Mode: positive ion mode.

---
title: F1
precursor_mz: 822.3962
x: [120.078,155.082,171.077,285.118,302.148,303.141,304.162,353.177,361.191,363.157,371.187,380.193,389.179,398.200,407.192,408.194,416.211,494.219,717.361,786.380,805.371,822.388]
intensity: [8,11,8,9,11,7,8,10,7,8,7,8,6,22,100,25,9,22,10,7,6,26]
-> No confident match or formula. Elutes at 222 s.

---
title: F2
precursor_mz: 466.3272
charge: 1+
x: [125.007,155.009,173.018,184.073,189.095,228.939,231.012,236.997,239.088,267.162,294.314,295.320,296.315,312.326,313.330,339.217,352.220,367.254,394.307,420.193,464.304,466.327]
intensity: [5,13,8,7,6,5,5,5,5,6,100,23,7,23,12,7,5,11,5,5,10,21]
ann: [null,"C3H8O5P+",null,"C5H15NO4P+",null,null,null,null,null,null,"C20H40N+",null,null,"C20H42NO+",null,null,null,null,"C20H45NO4P+ loss of C3H4O2",null,null,"C23H49NO6P+ precursor"]
-> The ion is C23H49NO6P+. Elutes at 576 s.

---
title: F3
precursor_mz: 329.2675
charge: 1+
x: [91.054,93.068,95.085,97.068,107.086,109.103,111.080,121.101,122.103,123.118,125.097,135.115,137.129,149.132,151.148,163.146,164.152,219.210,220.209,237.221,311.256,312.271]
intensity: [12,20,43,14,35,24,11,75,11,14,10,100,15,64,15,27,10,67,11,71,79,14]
ann: ["C7H7+",null,"C7H11+",null,null,null,"C7H11O+","C9H13+",null,null,null,"C10H15+",null,"C11H17+","C11H19+",null,null,"C16H27+",null,"C16H29O+ loss of C3H8O3","C19H35O3+ loss of H2O",null]
-> Likely formula C19H36O4 ([M+H]+, ion C19H37O4+). Likely class: Glycerolipids. Elutes at 590 s.

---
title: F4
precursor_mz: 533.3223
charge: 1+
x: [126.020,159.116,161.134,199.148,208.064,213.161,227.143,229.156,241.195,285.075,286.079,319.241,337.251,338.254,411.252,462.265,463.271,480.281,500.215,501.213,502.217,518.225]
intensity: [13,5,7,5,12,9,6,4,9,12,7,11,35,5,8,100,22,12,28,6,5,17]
ann: [null,"C12H15+",null,"C15H19+","C7H14NO4S+",null,"C16H19O+",null,"C18H25+",null,null,null,null,null,null,"C26H40NO4S+ loss of H9NO3",null,null,null,null,null,null]
-> Tentative: Taurocholic acid (C26H45NO7S, [M+NH4]+), CC(CCC(=O)NCCS(=O)(=O)O)C1CCC2C3C(O)CC4CC(O)CCC4(C)C3CC(O)C12C, or a close isomer. Elutes at 346 s.

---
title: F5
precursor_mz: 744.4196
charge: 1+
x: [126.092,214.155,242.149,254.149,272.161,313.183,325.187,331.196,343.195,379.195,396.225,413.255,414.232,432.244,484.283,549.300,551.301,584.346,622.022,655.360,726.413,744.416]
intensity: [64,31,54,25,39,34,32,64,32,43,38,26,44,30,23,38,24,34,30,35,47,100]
ann: ["C7H12NO+",null,null,null,"C15H21F3N+",null,null,null,null,null,null,"C25H35NO4+•",null,null,null,"C37H41O4+",null,null,null,null,"C46H55F3NO3+ loss of H2O","C46H57F3NO4+ precursor"]
-> Ion C46H57F3NO4+; neutral C46H56F3NO4, RDBE 18; structure open. Elutes at 162 s.

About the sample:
Species: Mus musculus
Instrument: maXis
Preparation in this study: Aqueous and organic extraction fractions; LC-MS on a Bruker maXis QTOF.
Extract: aqueous
Study: Mouse dataset
